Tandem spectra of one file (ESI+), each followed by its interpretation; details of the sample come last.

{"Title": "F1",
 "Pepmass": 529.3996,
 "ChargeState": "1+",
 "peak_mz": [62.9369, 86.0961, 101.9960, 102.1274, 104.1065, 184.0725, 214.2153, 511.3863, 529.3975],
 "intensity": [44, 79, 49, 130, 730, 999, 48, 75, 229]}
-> Precursor ion composition C32H53N2O4+; no structure assigned. Retention time: 41.6 min.
Fragment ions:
  86.0961 C5H12N+
  102.1274 C6H16N+
  104.1065 C5H14NO+
  184.0725 C9H12O4+•
  214.2153 C13H28NO+
  511.3863 C32H51N2O3+ (H2O lost)
  529.3975 precursor

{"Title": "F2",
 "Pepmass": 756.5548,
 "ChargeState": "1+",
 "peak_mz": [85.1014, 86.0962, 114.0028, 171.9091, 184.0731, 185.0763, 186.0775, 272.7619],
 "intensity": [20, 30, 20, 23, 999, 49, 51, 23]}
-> Level 3: PC 34:3 | C42H78NO8P | [M+H]+. Retention time: 41.6 min.
Fragment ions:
  184.0731 C5H15NO4P+

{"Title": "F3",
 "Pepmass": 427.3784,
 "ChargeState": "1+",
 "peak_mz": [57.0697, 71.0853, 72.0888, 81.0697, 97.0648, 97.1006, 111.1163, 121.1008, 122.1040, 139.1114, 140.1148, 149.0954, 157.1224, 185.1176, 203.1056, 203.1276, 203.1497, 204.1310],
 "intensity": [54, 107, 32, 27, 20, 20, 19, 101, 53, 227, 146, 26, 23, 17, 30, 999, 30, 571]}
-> Ion C26H51O4+, likely [M+H]+ of C26H50O4; structure open. Likely class: Fatty Acyls. Confidence 0.99. Retention time: 41.6 min.
Candidates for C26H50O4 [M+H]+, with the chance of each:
  0.30 bis (2ethylhexyl) sebacate, CCCCC(CC)COC(=O)CCCCCCCCC(=O)OCC(CC)CCCC
  0.18 Dioctyl sebacate, CCCCCCCCOC(=O)CCCCCCCCC(=O)OCCCCCCCC
  0.05 bis(6-methylheptyl) decanedioate, CC(C)CCCCCOC(=O)CCCCCCCCC(=O)OCCCCCC(C)C
  0.04 bis(2-ethylhexyl) 2-ethyloctanedioate, CCCCC(CC)COC(=O)CCCCCC(CC)C(=O)OCC(CC)CCCC
  0.43 not listed
Fragment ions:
  57.0697 C4H9+
  71.0853 C5H11+
  121.1008 C9H13+
  139.1114 C9H15O+
  203.1276 C10H19O4+

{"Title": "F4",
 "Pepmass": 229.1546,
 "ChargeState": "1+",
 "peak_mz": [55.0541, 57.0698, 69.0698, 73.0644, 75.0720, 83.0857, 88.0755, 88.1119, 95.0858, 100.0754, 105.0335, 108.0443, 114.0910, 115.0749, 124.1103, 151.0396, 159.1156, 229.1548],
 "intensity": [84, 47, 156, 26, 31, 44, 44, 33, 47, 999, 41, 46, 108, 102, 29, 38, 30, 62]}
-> Ion formula probably C11H21N2O3+. Confidence 0.81. Retention time: 41.6 min.
Fragment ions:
  55.0541 C4H7+
  57.0698 C4H9+
  69.0698 C5H9+
  83.0857 C6H11+
  88.0755 C4H10NO+
  95.0858 C7H11+
  100.0754 C5H10NO+
  105.0335 C7H5O+
  108.0443 C6H6NO+
  114.0910 C6H12NO+
  115.0749 C6H11O2+
  229.1548 precursor

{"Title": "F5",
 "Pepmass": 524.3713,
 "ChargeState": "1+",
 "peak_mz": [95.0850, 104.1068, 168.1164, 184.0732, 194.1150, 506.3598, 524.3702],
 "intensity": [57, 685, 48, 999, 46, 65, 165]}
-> Level 3: LPC 18:0 | C26H54NO7P | [M+H]+. Retention time: 41.6 min.
Fragment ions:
  95.0850 C7H11+
  104.1068 C5H14NO+
  184.0732 C5H15NO4P+
  506.3598 C26H53NO6P+ (H2O lost)
  524.3702 precursor

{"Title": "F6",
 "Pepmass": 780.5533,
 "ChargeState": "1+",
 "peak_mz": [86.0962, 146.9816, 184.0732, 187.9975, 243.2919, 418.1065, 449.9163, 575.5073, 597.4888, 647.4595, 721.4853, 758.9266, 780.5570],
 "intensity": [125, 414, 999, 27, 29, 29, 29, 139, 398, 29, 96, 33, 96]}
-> Ion formula C42H80NNaO8P+; adduct and structure open. Likely class: Glycerophospholipids. Confidence 0.99. Retention time: 41.6 min.
Fragment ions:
  86.0962 C5H12N+
  146.9816 C2H5NaO4P+
  780.5570 precursor

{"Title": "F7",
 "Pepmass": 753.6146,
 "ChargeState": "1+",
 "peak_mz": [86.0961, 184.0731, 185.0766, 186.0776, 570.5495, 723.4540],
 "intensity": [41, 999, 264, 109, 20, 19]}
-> Unknown. Retention time: 41.6 min.

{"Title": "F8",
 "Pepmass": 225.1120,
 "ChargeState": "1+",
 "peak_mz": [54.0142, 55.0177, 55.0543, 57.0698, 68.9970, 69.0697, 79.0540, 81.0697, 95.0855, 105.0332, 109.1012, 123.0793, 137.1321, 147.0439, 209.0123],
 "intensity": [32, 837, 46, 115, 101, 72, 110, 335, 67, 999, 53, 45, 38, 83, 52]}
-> Ion formula C12H17O4+; adduct and structure open. Confidence 0.99. Retention time: 41.7 min.
Fragment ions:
  55.0177 C3H3O+
  55.0543 C4H7+
  57.0698 C4H9+
  68.9970 C3HO2+
  69.0697 C5H9+
  79.0540 C6H7+
  81.0697 C6H9+
  95.0855 C7H11+
  105.0332 C7H5O+
  109.1012 C8H13+
  123.0793 C8H11O+
  147.0439 C9H7O2+ (C3H10O2 lost)

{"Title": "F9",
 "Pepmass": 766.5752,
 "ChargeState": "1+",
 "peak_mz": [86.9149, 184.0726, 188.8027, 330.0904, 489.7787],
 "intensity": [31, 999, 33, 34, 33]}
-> Level 3: PC O-36:5 | C44H80NO7P | [M+H]+. Retention time: 41.7 min.
Fragment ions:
  184.0726 C5H15NO4P+

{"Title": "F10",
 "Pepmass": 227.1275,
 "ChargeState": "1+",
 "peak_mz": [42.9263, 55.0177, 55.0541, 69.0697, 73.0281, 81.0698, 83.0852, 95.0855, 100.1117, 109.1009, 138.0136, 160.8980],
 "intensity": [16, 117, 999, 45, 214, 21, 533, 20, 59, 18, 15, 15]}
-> Ion C12H19O4+, likely [M+H]+ of C12H18O4; structure open. Confidence 0.99. Retention time: 41.7 min.
Candidates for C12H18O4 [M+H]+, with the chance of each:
  0.49 1,6-Bis(acryloyloxy)hexane, C=CC(=O)OCCCCCCOC(=O)C=C
  0.07 (3-methyl-5-prop-2-enoyloxypentyl) prop-2-enoate, C=CC(=O)OCCC(C)CCOC(=O)C=C
  0.04 2-prop-2-enoyloxyhexyl prop-2-enoate, C=CC(=O)OCC(CCCC)OC(=O)C=C
  0.04 5-prop-2-enoyloxyhexyl prop-2-enoate, C=CC(=O)OCCCCC(C)OC(=O)C=C
  0.36 not listed
Fragment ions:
  55.0177 C3H3O+
  55.0541 C4H7+
  69.0697 C5H9+
  73.0281 C3H5O2+
  83.0852 C6H11+

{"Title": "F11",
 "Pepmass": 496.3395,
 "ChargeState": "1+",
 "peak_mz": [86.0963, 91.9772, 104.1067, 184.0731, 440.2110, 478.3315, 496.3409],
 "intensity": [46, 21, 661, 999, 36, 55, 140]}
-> lysophosphatidylcholine; LPC 16:0; C24H50NO7P; [M+H]+. Retention time: 41.7 min.
Fragment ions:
  86.0963 C5H12N+
  104.1067 C5H14NO+
  184.0731 C5H15NO4P+
  496.3409 precursor

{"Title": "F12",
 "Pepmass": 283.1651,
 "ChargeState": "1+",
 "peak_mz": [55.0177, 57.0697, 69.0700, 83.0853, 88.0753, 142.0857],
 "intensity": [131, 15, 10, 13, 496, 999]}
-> Ion formula probably C14H23N2O4+. Confidence 0.74. Retention time: 41.7 min.
Fragment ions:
  55.0177 C3H3O+
  88.0753 C4H10NO+
  142.0857 C7H12NO2+

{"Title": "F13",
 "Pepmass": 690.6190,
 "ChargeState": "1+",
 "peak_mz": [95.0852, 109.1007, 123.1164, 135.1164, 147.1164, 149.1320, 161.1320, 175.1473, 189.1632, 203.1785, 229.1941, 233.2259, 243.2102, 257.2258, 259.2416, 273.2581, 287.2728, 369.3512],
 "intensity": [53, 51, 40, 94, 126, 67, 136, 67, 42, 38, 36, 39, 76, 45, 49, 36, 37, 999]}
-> Lipid: CE 20:4 (C47H76O2, [M+NH4]+). The chain is known only by its carbons and double bonds. Retention time: 41.7 min.
Fragment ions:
  95.0852 C7H11+
  109.1007 C8H13+
  123.1164 C9H15+
  135.1164 C10H15+
  147.1164 C11H15+
  149.1320 C11H17+
  161.1320 C12H17+
  175.1473 C13H19+
  189.1632 C14H21+
  243.2102 C18H27+
  257.2258 C19H29+
  259.2416 C19H31+
  369.3512 C27H45+

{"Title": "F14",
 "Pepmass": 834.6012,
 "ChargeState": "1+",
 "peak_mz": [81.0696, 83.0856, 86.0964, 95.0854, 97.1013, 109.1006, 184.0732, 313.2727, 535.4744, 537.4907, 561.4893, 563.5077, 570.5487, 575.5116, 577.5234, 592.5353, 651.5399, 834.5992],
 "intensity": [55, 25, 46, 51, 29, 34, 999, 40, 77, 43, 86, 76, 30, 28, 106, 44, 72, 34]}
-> Ion C48H85NO8P+, likely [M+H]+ of C48H84NO8P; structure open. Likely class: Glycerophospholipids. Confidence 0.99. Retention time: 41.8 min.
Fragment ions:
  81.0696 C6H9+
  86.0964 C5H12N+
  95.0854 C7H11+
  184.0732 C5H15NO4P+
  834.5992 precursor

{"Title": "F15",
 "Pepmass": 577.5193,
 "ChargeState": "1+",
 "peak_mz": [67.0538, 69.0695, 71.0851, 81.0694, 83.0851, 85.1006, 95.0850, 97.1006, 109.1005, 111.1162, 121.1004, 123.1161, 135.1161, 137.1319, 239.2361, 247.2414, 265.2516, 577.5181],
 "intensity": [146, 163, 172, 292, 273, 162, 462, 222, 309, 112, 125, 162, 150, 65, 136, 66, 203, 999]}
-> Ion formula C37H69O4+; adduct and structure open. Likely class: Glycerolipids. Confidence 1.00. Retention time: 41.8 min.
Fragment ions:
  67.0538 C5H7+
  69.0695 C5H9+
  71.0851 C5H11+
  81.0694 C6H9+
  83.0851 C6H11+
  85.1006 C6H13+
  95.0850 C7H11+
  97.1006 C7H13+
  109.1005 C8H13+
  111.1162 C8H15+
  121.1004 C9H13+
  123.1161 C9H15+
  135.1161 C10H15+
  137.1319 C10H17+
  239.2361 C16H31O+
  247.2414 C18H31+
  265.2516 C18H33O+
  577.5181 precursor

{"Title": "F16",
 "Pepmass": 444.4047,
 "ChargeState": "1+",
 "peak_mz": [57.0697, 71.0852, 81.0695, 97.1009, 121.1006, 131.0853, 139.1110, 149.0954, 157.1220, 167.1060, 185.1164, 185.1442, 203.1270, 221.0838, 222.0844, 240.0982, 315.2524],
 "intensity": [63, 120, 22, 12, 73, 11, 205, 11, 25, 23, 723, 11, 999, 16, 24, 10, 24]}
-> Ion formula C26H54NO4+; adduct and structure open. Likely class: Fatty Acyls. Confidence 1.00. Retention time: 41.8 min.
Fragment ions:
  57.0697 C4H9+
  71.0852 C5H11+
  121.1006 C9H13+
  139.1110 C9H15O+
  185.1164 C10H17O3+
  203.1270 C10H19O4+

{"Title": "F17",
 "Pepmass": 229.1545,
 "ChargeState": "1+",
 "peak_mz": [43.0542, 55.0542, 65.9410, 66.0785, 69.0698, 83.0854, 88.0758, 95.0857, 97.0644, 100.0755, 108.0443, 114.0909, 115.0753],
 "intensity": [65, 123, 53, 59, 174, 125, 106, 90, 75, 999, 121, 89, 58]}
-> Ion formula probably C11H21N2O3+. Confidence 0.81. Retention time: 41.8 min.
Fragment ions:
  43.0542 C3H7+
  55.0542 C4H7+
  69.0698 C5H9+
  83.0854 C6H11+
  88.0758 C4H10NO+
  95.0857 C7H11+
  97.0644 C6H9O+
  100.0755 C5H10NO+
  108.0443 C6H6NO+
  114.0909 C6H12NO+
  115.0753 C6H11O2+

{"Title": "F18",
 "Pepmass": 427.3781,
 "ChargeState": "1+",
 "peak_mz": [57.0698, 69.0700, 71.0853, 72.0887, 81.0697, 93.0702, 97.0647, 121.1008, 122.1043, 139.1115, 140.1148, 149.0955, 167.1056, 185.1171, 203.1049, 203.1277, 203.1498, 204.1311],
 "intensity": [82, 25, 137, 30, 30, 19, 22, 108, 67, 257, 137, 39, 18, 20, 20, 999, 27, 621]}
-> Ion C26H51O4+, likely [M+H]+ of C26H50O4; structure open. Likely class: Fatty Acyls. Confidence 0.99. Retention time: 41.8 min.
Candidates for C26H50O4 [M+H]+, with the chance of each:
  0.30 bis (2ethylhexyl) sebacate, CCCCC(CC)COC(=O)CCCCCCCCC(=O)OCC(CC)CCCC
  0.18 Dioctyl sebacate, CCCCCCCCOC(=O)CCCCCCCCC(=O)OCCCCCCCC
  0.05 bis(6-methylheptyl) decanedioate, CC(C)CCCCCOC(=O)CCCCCCCCC(=O)OCCCCCC(C)C
  0.04 bis(2-ethylhexyl) 2-ethyloctanedioate, CCCCC(CC)COC(=O)CCCCCC(CC)C(=O)OCC(CC)CCCC
  0.43 not listed
Fragment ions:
  57.0698 C4H9+
  71.0853 C5H11+
  121.1008 C9H13+
  139.1115 C9H15O+
  203.1277 C10H19O4+

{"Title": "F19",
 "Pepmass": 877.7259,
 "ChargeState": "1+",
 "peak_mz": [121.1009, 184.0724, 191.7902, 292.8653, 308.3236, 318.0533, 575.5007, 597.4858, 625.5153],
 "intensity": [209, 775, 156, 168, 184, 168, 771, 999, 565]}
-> Unassigned. Retention time: 41.8 min.

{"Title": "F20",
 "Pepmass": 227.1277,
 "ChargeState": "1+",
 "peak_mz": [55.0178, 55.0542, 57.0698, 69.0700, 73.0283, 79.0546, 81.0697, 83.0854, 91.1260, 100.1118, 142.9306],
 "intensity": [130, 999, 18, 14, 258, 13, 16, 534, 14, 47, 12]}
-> Ion C12H19O4+, likely [M+H]+ of C12H18O4; structure open. Confidence 0.99. Retention time: 41.9 min.
Candidates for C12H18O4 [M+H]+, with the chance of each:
  0.49 1,6-Bis(acryloyloxy)hexane, C=CC(=O)OCCCCCCOC(=O)C=C
  0.07 (3-methyl-5-prop-2-enoyloxypentyl) prop-2-enoate, C=CC(=O)OCCC(C)CCOC(=O)C=C
  0.04 2-prop-2-enoyloxyhexyl prop-2-enoate, C=CC(=O)OCC(CCCC)OC(=O)C=C
  0.04 5-prop-2-enoyloxyhexyl prop-2-enoate, C=CC(=O)OCCCCC(C)OC(=O)C=C
  0.36 not listed
Fragment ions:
  55.0178 C3H3O+
  55.0542 C4H7+
  73.0283 C3H5O2+
  83.0854 C6H11+

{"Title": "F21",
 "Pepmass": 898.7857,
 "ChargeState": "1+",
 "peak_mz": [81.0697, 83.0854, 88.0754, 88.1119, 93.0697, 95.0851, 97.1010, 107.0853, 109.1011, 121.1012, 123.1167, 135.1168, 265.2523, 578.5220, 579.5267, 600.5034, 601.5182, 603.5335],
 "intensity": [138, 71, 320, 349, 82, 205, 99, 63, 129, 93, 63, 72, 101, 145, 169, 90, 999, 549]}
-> Ion formula C57H104NO6+; adduct and structure open. Likely class: Glycerolipids. Confidence 1.00. Retention time: 41.9 min.
Fragment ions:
  81.0697 C6H9+
  83.0854 C6H11+
  93.0697 C7H9+
  95.0851 C7H11+
  97.1010 C7H13+
  107.0853 C8H11+
  109.1011 C8H13+
  121.1012 C9H13+
  123.1167 C9H15+
  135.1168 C10H15+
  265.2523 C18H33O+
  601.5182 C39H69O4+
  603.5335 C39H71O4+

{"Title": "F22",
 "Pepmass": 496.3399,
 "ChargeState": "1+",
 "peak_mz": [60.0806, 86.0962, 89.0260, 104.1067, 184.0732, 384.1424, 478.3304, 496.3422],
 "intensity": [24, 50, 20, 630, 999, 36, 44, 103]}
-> LPC 16:0, C24H50NO7P, [M+H]+; lysophosphatidylcholine by its class-specific fragments. Retention time: 41.9 min.
Fragment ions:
  86.0962 C5H12N+
  104.1067 C5H14NO+
  184.0732 C5H15NO4P+
  496.3422 precursor

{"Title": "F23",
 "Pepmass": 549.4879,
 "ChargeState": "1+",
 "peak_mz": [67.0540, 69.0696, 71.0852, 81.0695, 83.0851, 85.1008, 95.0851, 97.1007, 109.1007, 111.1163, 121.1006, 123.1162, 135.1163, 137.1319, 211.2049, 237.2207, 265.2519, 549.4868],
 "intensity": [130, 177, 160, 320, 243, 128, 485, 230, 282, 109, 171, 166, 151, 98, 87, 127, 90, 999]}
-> Ion formula C35H65O4+; adduct and structure open. Likely class: Glycerolipids. Confidence 1.00. Retention time: 41.9 min.
Fragment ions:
  67.0540 C5H7+
  69.0696 C5H9+
  71.0852 C5H11+
  81.0695 C6H9+
  83.0851 C6H11+
  85.1008 C6H13+
  95.0851 C7H11+
  97.1007 C7H13+
  109.1007 C8H13+
  111.1163 C8H15+
  121.1006 C9H13+
  123.1162 C9H15+
  135.1163 C10H15+
  137.1319 C10H17+
  211.2049 C14H27O+
  237.2207 C16H29O+
  265.2519 C18H33O+
  549.4868 precursor

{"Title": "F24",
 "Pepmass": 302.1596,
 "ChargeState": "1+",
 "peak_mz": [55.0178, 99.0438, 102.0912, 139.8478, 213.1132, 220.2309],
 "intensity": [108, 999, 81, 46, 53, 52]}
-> Ion C14H24NO6+, likely [M+NH4]+ of C14H20O6; structure open. Confidence 0.96. Retention time: 41.9 min.
Fragment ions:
  55.0178 C3H3O+
  99.0438 C5H7O2+

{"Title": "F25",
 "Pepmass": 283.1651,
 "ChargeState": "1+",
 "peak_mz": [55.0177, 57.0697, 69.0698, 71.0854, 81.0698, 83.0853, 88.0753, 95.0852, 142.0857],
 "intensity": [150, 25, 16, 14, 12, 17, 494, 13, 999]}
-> Ion formula probably C14H23N2O4+. Confidence 0.74. Retention time: 41.9 min.
Fragment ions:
  55.0177 C3H3O+
  88.0753 C4H10NO+
  142.0857 C7H12NO2+

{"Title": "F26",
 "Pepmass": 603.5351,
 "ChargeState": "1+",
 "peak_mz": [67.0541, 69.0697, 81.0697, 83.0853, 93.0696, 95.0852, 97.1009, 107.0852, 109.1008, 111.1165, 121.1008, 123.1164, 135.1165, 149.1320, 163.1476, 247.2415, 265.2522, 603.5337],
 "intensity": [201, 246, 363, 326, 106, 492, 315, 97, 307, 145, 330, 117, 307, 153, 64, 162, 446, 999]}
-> Ion formula C39H71O4+; adduct and structure open. Likely class: Glycerolipids. Confidence 1.00. Retention time: 41.9 min.
Fragment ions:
  67.0541 C5H7+
  69.0697 C5H9+
  81.0697 C6H9+
  83.0853 C6H11+
  93.0696 C7H9+
  95.0852 C7H11+
  97.1009 C7H13+
  107.0852 C8H11+
  109.1008 C8H13+
  111.1165 C8H15+
  121.1008 C9H13+
  123.1164 C9H15+
  135.1165 C10H15+
  149.1320 C11H17+
  163.1476 C12H19+
  247.2415 C18H31+
  265.2522 C18H33O+
  603.5337 precursor

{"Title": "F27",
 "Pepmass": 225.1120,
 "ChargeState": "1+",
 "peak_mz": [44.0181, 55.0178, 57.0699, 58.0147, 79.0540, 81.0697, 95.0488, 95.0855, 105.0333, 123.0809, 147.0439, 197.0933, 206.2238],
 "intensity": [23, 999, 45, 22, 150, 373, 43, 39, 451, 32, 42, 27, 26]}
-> Ion C12H17O4+, likely [M+H]+ of C12H16O4; structure open. Confidence 0.93. Retention time: 41.9 min.
Candidates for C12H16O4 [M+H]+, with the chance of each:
  0.10 (2-prop-2-enoyloxycyclohexyl) prop-2-enoate, C=CC(=O)OC1CCCCC1OC(=O)C=C
  0.08 (4-prop-2-enoyloxycyclohexyl) prop-2-enoate, C=CC(=O)OC1CCC(OC(=O)C=C)CC1
  0.03 (3-prop-2-enoyloxycyclohexyl) prop-2-enoate, C=CC(=O)OC1CCCC(OC(=O)C=C)C1
  0.79 not listed
Fragment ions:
  55.0178 C3H3O+
  57.0699 C4H9+
  79.0540 C6H7+
  81.0697 C6H9+
  95.0488 C6H7O+
  105.0333 C7H5O+
  147.0439 C9H7O2+ (C3H10O2 lost)

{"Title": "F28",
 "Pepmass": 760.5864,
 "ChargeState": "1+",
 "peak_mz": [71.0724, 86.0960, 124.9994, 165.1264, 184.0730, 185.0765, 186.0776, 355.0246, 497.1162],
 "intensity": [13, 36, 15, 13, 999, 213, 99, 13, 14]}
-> [M+H]+ of PC 34:1, C42H82NO8P (rule-based lipid annotation). Sum composition; the individual chains are not resolved. Retention time: 41.9 min.
Fragment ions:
  184.0730 C5H15NO4P+

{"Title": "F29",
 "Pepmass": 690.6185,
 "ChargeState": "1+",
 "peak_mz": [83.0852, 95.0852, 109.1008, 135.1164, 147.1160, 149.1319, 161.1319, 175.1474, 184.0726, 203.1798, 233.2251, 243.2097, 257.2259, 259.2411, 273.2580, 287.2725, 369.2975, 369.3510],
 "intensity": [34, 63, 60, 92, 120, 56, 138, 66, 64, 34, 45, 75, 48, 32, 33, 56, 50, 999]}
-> [M+NH4]+ of CE 20:4, C47H76O2 (rule-based lipid annotation). Double-bond position and branching are not determined. Retention time: 42.0 min.
Fragment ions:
  95.0852 C7H11+
  109.1008 C8H13+
  135.1164 C10H15+
  147.1160 C11H15+
  149.1319 C11H17+
  161.1319 C12H17+
  175.1474 C13H19+
  233.2251 C17H29+
  243.2097 C18H27+
  257.2259 C19H29+
  287.2725 C21H35+
  369.3510 C27H45+

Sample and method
Organism or sample type: Homo sapiens
Instrument: Orbitrap Eclipse
Sample: material: plasma (NIST SRM 1950 reference material)
Data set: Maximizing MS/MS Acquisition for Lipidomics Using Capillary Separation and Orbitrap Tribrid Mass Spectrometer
Tags: lipidomics, nanoLC, tribrid instrument
